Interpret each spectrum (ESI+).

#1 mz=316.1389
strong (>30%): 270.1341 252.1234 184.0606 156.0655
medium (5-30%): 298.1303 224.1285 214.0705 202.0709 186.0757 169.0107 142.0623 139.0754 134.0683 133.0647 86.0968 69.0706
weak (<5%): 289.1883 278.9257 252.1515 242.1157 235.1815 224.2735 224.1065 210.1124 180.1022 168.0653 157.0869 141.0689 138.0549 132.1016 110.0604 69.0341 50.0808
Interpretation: Ion C14H22NO7+, likely [M+H]+ of C14H21NO7; structure open. Class: Carboxylic acids and derivatives. Confidence 0.94. Retention time: 2.7 min.
Assigned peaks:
- 298.1303: C14H20NO6+ loss of H2O
- 270.1341: C13H20NO5+ loss of CH2O2
- 252.1234: C13H18NO4+ loss of CH2O2 + H2O
- 224.1285: C12H18NO3+ loss of C2H4O4
- 202.0709: C8H12NO5+ loss of C6H10O2
- 186.0757: C8H12NO4+ loss of C6H10O3
- 184.0606: C8H10NO4+ loss of C6H12O3
- 168.0653: C8H10NO3+ loss of C6H12O4
- 156.0655: C7H10NO3+ loss of C7H12O4
- 139.0754: C8H11O2+ loss of C6H11NO5
- 138.0549: C7H8NO2+ loss of C7H14O5
- 133.0647: C9H9O+ loss of C5H13NO6
- 86.0968: C5H12N+
- 69.0706: C5H9+
- 69.0341: C4H5O+

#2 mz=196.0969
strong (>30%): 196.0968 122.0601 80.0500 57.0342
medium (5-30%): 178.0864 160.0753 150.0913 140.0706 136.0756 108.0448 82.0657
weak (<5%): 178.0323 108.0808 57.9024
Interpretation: Ion C10H14NO3+, likely [M+H]+ of C10H13NO3; structure open. Confidence 0.95. Retention time: 2.8 min.
Chance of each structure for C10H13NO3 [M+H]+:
- 3-(3-propanoylpyrrol-1-yl)propanoic acid, CCC(=O)c1ccn(CCC(=O)O)c1: 0.19
- 3-(4-ethyl-5-formyl-1H-pyrrol-3-yl)propanoic acid, CCc1c(CCC(=O)O)c[nH]c1C=O: 0.04
- something else: 0.77
Assigned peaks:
- 196.0968: precursor
- 178.0864: C10H12NO2+ loss of H2O
- 160.0753: C10H10NO+ loss of 2 H2O
- 150.0913: C9H12NO+ loss of CH2O2
- 140.0706: C7H10NO2+ loss of C3H4O
- 136.0756: C8H10NO+ loss of C2H4O2
- 122.0601: C7H8NO+ loss of C3H6O2
- 108.0808: C7H10N+ loss of C3H4O3
- 108.0448: C6H6NO+ loss of C4H8O2
- 82.0657: C5H8N+ loss of C5H6O3
- 80.0500: C5H6N+ loss of C5H8O3
- 57.0342: C3H5O+ loss of C7H9NO2

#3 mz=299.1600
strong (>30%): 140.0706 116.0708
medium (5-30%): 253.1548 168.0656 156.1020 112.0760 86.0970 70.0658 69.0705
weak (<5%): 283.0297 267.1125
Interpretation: Ion C14H23N2O5+, likely [M+H]+ of C14H22N2O5; structure open. Confidence 0.99. Retention time: 2.7 min.
Chance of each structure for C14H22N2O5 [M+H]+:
- CCC(C)C(NC(=O)C1CO1)C(=O)N1CCCC1C(=O)O: 0.12
- CCC(C)C(NC(=O)C(C)=O)C(=O)N1CCCC1C(=O)O (in silico): 0.08
- something else: 0.80
Assigned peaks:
- 253.1548: C13H21N2O3+ loss of CH2O2
- 168.0656: C8H10NO3+ loss of C6H13NO2
- 156.1020: C8H14NO2+ loss of C6H9NO3
- 140.0706: C7H10NO2+ loss of C7H13NO3
- 116.0708: C5H10NO2+ loss of C9H13NO3
- 112.0760: C6H10NO+ loss of C8H13NO4
- 86.0970: C5H12N+
- 70.0658: C4H8N+
- 69.0705: C5H9+

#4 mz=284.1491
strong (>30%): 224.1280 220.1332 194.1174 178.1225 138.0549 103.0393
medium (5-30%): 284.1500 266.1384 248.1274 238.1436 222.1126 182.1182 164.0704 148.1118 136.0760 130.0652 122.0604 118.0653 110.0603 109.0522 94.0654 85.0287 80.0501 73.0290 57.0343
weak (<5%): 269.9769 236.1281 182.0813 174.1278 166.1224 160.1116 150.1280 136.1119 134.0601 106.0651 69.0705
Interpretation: Ion formula C14H22NO5+; adduct and structure open. Confidence 0.93. Retention time: 2.7 min.
Assigned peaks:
- 284.1500: precursor
- 238.1436: C13H20NO3+ loss of CH2O2
- 224.1280: C12H18NO3+ loss of C2H4O2
- 222.1126: C12H16NO3+ loss of C2H6O2
- 220.1332: C13H18NO2+ loss of CH2O2 + H2O
- 194.1174: C11H16NO2+ loss of C3H6O3
- 182.1182: C10H16NO2+ loss of C4H6O3
- 182.0813: C9H12NO3+ loss of C5H10O2
- 178.1225: C11H16NO+ loss of C3H6O4
- 174.1278: C12H16N+ loss of C2H6O5
- 164.0704: C9H10NO2+ loss of C5H12O3
- 150.1280: C10H16N+ loss of C4H6O5
- 148.1118: C10H14N+ loss of C4H8O5
- 138.0549: C7H8NO2+ loss of C7H14O3
- 136.0760: C8H10NO+ loss of C6H12O4
- 130.0652: C9H8N+ loss of C5H14O5
- 122.0604: C7H8NO+ loss of C7H14O4
- 118.0653: C8H8N+ loss of C6H14O5
- 110.0603: C6H8NO+ loss of C8H14O4
- 103.0393: C4H7O3+ loss of C10H15NO2
- 94.0654: C6H8N+ loss of C8H14O5
- 85.0287: C4H5O2+ loss of C10H17NO3
- 80.0501: C5H6N+
- 73.0290: C3H5O2+
- 69.0705: C5H9+
- 57.0343: C3H5O+

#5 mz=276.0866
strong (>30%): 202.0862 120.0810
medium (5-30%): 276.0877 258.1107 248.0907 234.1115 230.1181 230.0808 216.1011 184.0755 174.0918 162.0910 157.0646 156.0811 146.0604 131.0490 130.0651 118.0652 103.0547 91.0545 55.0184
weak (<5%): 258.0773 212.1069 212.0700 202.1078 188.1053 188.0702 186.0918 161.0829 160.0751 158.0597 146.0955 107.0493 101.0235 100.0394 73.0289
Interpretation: Ion formula C14H14NO5+; adduct and structure open. Confidence 1.00. Retention time: 2.8 min.
Assigned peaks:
- 276.0877: precursor
- 258.0773: C14H12NO4+ loss of H2O
- 230.0808: C13H12NO3+ loss of CH2O2
- 202.0862: C12H12NO2+ loss of C2H2O3
- 184.0755: C12H10NO+ loss of C2H4O4
- 174.0918: C11H12NO+ loss of C3H2O4
- 162.0910: C10H12NO+ loss of C4H2O4
- 157.0646: C11H9O+ loss of C3H5NO4
- 156.0811: C11H10N+ loss of C3H4O5
- 146.0604: C9H8NO+ loss of C5H6O4
- 131.0490: C9H7O+ loss of C5H7NO4
- 130.0651: C9H8N+ loss of C5H6O5
- 120.0810: C8H10N+ loss of C6H4O5
- 118.0652: C8H8N+ loss of C6H6O5
- 107.0493: C7H7O+ loss of C7H7NO4
- 103.0547: C8H7+ loss of C6H7NO5
- 100.0394: C4H6NO2+ loss of C10H8O3
- 91.0545: C7H7+ loss of C7H7NO5
- 55.0184: C3H3O+

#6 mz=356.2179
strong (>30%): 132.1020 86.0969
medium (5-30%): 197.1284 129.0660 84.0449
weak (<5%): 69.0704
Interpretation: Ion formula C17H30N3O5+; adduct and structure open. Confidence 1.00. Retention time: 2.7 min.
Assigned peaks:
- 197.1284: C10H17N2O2+ loss of C7H13NO3
- 132.1020: C6H14NO2+
- 129.0660: C5H9N2O2+
- 86.0969: C5H12N+
- 84.0449: C4H6NO+

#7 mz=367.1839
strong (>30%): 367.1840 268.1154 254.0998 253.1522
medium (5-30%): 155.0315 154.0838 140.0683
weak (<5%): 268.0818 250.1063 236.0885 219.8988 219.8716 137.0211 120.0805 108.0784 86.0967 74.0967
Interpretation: Ion C16H28N2NaO6+, likely [M+Na]+ of C16H28N2O6; structure open. Confidence 0.99. Retention time: 2.7 min.
Chance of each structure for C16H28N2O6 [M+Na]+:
- CC(C)CC(NC(=O)CCCC(=O)O)C(=O)NC(C(=O)O)C(C)C (in silico): 0.07
- CC(C)CC(NC(=O)C(NC(=O)CCCC(=O)O)C(C)C)C(=O)O (in silico): 0.03
- something else: 0.90
Assigned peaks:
- 367.1840: precursor
- 268.1154: C11H19NNaO5+ loss of C5H9NO
- 254.0998: C10H17NNaO5+ loss of C6H11NO
- 253.1522: C11H22N2NaO3+ loss of C5H6O3
- 155.0315: C5H8NaO4+
- 154.0838: C6H13NNaO2+
- 140.0683: C5H11NNaO2+
- 137.0211: C5H6NaO3+

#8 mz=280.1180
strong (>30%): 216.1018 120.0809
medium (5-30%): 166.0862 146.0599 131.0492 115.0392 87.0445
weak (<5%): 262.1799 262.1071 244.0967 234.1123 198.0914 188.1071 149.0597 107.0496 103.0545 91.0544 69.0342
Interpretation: Ion C14H18NO5+, likely [M+H]+ of C14H17NO5; structure open. Confidence 0.97. Retention time: 2.7 min.
Chance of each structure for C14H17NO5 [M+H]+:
- 5-[[(1S)-1-carboxy-2-phenylethyl]amino]-5-oxopentanoic acid, O=C(O)CCCC(=O)NC(Cc1ccccc1)C(=O)O: 0.14
- CC(CC(=O)NC(Cc1ccccc1)C(=O)O)C(=O)O (in silico): 0.04
- CC(CC(=O)O)C(=O)NC(Cc1ccccc1)C(=O)O (in silico): 0.04
- something else: 0.78
Assigned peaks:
- 262.1071: C14H16NO4+ loss of H2O
- 216.1018: C13H14NO2+ loss of CH2O2 + H2O
- 166.0862: C9H12NO2+ loss of C5H6O3
- 146.0599: C9H8NO+ loss of C5H10O4
- 131.0492: C9H7O+ loss of C5H11NO4
- 120.0809: C8H10N+ loss of C6H8O5
- 115.0392: C5H7O3+ loss of C9H11NO2
- 103.0545: C8H7+ loss of C6H11NO5
- 91.0544: C7H7+ loss of C7H11NO5
- 87.0445: C4H7O2+ loss of C10H11NO3

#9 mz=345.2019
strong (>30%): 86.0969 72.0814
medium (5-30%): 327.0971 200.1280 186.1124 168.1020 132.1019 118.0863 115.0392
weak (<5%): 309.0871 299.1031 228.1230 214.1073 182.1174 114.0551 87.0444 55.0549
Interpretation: Ion C16H29N2O6+, likely [M+H]+ of C16H28N2O6; structure open. Class: Carboxylic acids and derivatives. Confidence 1.00. Retention time: 2.7 min.
Assigned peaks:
- 228.1230: C11H18NO4+ loss of C5H11NO2
- 214.1073: C10H16NO4+ loss of C6H13NO2
- 200.1280: C10H18NO3+ loss of C6H11NO3
- 186.1124: C9H16NO3+ loss of C7H13NO3
- 182.1174: C10H16NO2+ loss of C6H13NO4
- 168.1020: C9H14NO2+ loss of C7H15NO4
- 132.1019: C6H14NO2+
- 118.0863: C5H12NO2+
- 115.0392: C5H7O3+
- 87.0444: C4H7O2+
- 86.0969: C5H12N+
- 72.0814: C4H10N+

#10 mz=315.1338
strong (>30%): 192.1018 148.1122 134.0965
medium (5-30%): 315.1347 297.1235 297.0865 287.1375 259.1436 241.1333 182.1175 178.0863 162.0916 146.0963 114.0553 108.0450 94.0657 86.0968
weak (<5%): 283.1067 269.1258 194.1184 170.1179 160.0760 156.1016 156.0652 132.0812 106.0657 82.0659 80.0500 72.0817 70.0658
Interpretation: Ion formula probably C17H19N2O4+. Confidence 0.65. Retention time: 2.6 min.
Assigned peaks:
- 315.1347: precursor
- 297.1235: C17H17N2O3+ loss of H2O
- 241.1333: C15H17N2O+ loss of C2H2O3
- 194.1184: C11H16NO2+ loss of C6H3NO2
- 192.1018: C11H14NO2+ loss of C6H5NO2
- 178.0863: C10H12NO2+ loss of C7H7NO2
- 162.0916: C10H12NO+ loss of C7H7NO3
- 160.0760: C10H10NO+ loss of C7H9NO3
- 156.1016: C8H14NO2+ loss of C9H5NO2
- 156.0652: C7H10NO3+ loss of C10H9NO
- 148.1122: C10H14N+ loss of C7H5NO4
- 146.0963: C10H12N+ loss of C7H7NO4
- 134.0965: C9H12N+ loss of C8H7NO4
- 114.0553: C5H8NO2+
- 108.0450: C6H6NO+
- 94.0657: C6H8N+
- 86.0968: C5H12N+
- 82.0659: C5H8N+
- 80.0500: C5H6N+

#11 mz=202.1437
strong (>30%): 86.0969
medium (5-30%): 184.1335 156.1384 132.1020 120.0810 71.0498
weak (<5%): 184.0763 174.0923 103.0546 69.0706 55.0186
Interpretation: Ion C10H20NO3+, likely [M+H]+ of C10H19NO3; structure open. Class: Carboxylic acids and derivatives. Confidence 0.98. Retention time: 2.7 min.
Assigned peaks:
- 184.1335: C10H18NO2+ loss of H2O
- 156.1384: C9H18NO+ loss of CH2O2
- 132.1020: C6H14NO2+ loss of C4H6O
- 120.0810: C8H10N+ loss of C2H10O3
- 86.0969: C5H12N+ loss of C5H8O3
- 71.0498: C4H7O+ loss of C6H13NO2

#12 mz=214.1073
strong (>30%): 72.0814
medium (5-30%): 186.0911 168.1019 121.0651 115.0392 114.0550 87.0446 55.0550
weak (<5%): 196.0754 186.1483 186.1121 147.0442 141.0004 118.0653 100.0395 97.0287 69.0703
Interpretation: Ion formula C10H16NO4+; adduct and structure open. Confidence 1.00. Retention time: 2.7 min.
Chance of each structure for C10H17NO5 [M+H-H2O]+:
- CC(C)C(NC(=O)CCCC(=O)O)C(=O)O: 0.35
- something else: 0.65
Assigned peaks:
- 168.1019: C9H14NO2+ loss of CH2O2
- 121.0651: C8H9O+ loss of C2H7NO3
- 118.0653: C8H8N+ loss of C2H8O4
- 115.0392: C5H7O3+ loss of C5H9NO
- 114.0550: C5H8NO2+ loss of C5H8O2
- 87.0446: C4H7O2+ loss of C6H9NO2
- 72.0814: C4H10N+ loss of C6H6O4
- 55.0550: C4H7+ loss of C6H9NO4

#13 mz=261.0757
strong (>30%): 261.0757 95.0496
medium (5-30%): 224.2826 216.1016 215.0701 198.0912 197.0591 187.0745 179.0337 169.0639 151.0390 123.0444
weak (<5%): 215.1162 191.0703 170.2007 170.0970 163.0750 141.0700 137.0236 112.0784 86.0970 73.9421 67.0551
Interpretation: Ion C14H13O5+, likely [M+H]+ of C14H12O5; structure open. Confidence 0.91. Retention time: 2.6 min.
Assigned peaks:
- 261.0757: precursor
- 215.0701: C13H11O3+ loss of CH2O2
- 179.0337: C9H7O4+ loss of C5H6O
- 163.0750: C10H11O2+ loss of C4H2O3
- 151.0390: C8H7O3+ loss of C6H6O2
- 123.0444: C7H7O2+ loss of C7H6O3
- 95.0496: C6H7O+ loss of C8H6O4

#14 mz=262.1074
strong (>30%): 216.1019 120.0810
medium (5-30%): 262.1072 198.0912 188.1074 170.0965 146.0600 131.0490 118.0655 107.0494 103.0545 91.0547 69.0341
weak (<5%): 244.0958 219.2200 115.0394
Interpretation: Ion formula C14H16NO4+; adduct and structure open. Confidence 1.00. Retention time: 2.7 min.
Chance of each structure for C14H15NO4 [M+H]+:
- CC1CC(=O)N(C(Cc2ccccc2)C(=O)O)C1=O: 0.16
- something else: 0.84
Assigned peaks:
- 262.1072: precursor
- 216.1019: C13H14NO2+ loss of CH2O2
- 198.0912: C13H12NO+ loss of CH2O2 + H2O
- 188.1074: C12H14NO+ loss of C2H2O3
- 170.0965: C12H12N+ loss of C2H4O4
- 146.0600: C9H8NO+ loss of C5H8O3
- 131.0490: C9H7O+ loss of C5H9NO3
- 120.0810: C8H10N+ loss of C6H6O4
- 118.0655: C8H8N+ loss of C6H8O4
- 107.0494: C7H7O+ loss of C7H9NO3
- 103.0545: C8H7+ loss of C6H9NO4
- 91.0547: C7H7+ loss of C7H9NO4
- 69.0341: C4H5O+ loss of C10H11NO3

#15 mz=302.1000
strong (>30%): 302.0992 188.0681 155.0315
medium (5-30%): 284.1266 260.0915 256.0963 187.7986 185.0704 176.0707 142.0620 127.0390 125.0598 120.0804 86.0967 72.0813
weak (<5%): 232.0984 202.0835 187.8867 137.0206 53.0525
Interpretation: Ion C14H17NNaO5+, likely [M+Na]+ of C14H17NO5; structure open. Class: Carboxylic acids and derivatives. Confidence 0.98. Retention time: 2.7 min.
Chance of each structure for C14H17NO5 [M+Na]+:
- 5-[[(1S)-1-carboxy-2-phenylethyl]amino]-5-oxopentanoic acid, O=C(O)CCCC(=O)NC(Cc1ccccc1)C(=O)O: 0.11
- something else: 0.89
Assigned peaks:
- 302.0992: precursor
- 260.0915: C14H14NO4+ loss of H3NaO
- 232.0984: C13H14NO3+ loss of CH3NaO2
- 202.0835: C10H13NNaO2+ loss of C4H4O3
- 188.0681: C9H11NNaO2+ loss of C5H6O3
- 176.0707: C10H10NO2+ loss of C4H7NaO3
- 155.0315: C5H8NaO4+ loss of C9H9NO
- 137.0206: C5H6NaO3+ loss of C9H11NO2
- 127.0390: C6H7O3+ loss of C8H10NNaO2
- 125.0598: C7H9O2+ loss of C7H8NNaO3
- 120.0804: C8H10N+ loss of C6H7NaO5
- 86.0967: C5H12N+
- 72.0813: C4H10N+

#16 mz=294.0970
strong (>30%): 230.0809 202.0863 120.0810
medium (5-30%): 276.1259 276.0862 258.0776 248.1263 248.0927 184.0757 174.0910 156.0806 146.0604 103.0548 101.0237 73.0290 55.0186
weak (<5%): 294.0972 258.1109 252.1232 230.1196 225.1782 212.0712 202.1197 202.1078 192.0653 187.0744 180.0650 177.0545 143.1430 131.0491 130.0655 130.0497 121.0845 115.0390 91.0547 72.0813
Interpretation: Ion C14H16NO6+, likely [M+H]+ of C14H15NO6; structure open. Confidence 0.99. Retention time: 2.6 min.
Chance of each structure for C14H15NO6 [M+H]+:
- O=C(O)CCC(=O)C(=O)NC(Cc1ccccc1)C(=O)O (in silico): 0.19
- O=C(CCC(=O)C(=O)O)NC(Cc1ccccc1)C(=O)O (in silico): 0.03
- something else: 0.78
Assigned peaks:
- 294.0972: precursor
- 258.0776: C14H12NO4+ loss of 2 H2O
- 248.0927: C13H14NO4+ loss of CH2O2
- 230.0809: C13H12NO3+ loss of CH2O2 + H2O
- 202.0863: C12H12NO2+ loss of C2H4O4
- 184.0757: C12H10NO+ loss of C2H6O5
- 174.0910: C11H12NO+ loss of C3H4O5
- 156.0806: C11H10N+ loss of C3H6O6
- 146.0604: C9H8NO+ loss of C5H8O5
- 131.0491: C9H7O+ loss of C5H9NO5
- 130.0655: C9H8N+ loss of C5H8O6
- 120.0810: C8H10N+ loss of C6H6O6
- 103.0548: C8H7+ loss of C6H9NO6
- 101.0237: C4H5O3+ loss of C10H11NO3
- 91.0547: C7H7+
- 73.0290: C3H5O2+
- 55.0186: C3H3O+

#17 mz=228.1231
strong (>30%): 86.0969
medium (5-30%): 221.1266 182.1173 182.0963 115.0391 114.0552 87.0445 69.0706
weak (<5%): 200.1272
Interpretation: Ion formula C11H18NO4+; adduct and structure open. Confidence 1.00. Retention time: 2.7 min.
Chance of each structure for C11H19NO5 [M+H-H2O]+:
- 2-(4-carboxybutanoylamino)-3-methylpentanoic acid, CCC(C)C(NC(=O)CCCC(=O)O)C(=O)O: 0.10
- something else: 0.90
Assigned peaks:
- 182.1173: C10H16NO2+ loss of CH2O2
- 115.0391: C5H7O3+ loss of C6H11NO
- 114.0552: C5H8NO2+ loss of C6H10O2
- 87.0445: C4H7O2+ loss of C7H11NO2
- 86.0969: C5H12N+ loss of C6H6O4
- 69.0706: C5H9+ loss of C6H9NO4

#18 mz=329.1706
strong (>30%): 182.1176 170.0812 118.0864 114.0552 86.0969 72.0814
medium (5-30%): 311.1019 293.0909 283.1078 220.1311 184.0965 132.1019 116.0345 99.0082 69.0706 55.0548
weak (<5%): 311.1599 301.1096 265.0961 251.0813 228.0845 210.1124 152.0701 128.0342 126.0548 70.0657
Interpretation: Ion C15H25N2O6+, likely [M+H]+ of C15H24N2O6; structure open. Confidence 0.96. Retention time: 2.7 min.
Assigned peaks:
- 184.0965: C9H14NO3+ loss of C6H11NO3
- 182.1176: C10H16NO2+ loss of C5H9NO4
- 170.0812: C8H12NO3+ loss of C7H13NO3
- 132.1019: C6H14NO2+ loss of C9H11NO4
- 128.0342: C5H6NO3+
- 118.0864: C5H12NO2+
- 116.0345: C4H6NO3+
- 114.0552: C5H8NO2+
- 99.0082: C4H3O3+
- 86.0969: C5H12N+
- 72.0814: C4H10N+
- 69.0706: C5H9+
- 55.0548: C4H7+

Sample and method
The study covers: Botrytis cinerea, Bacillus subtilis
Instrument: Q Exactive HF
Method: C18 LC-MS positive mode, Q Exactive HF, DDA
Data set: Botrytis-Bacillus - Interaction
MassIVE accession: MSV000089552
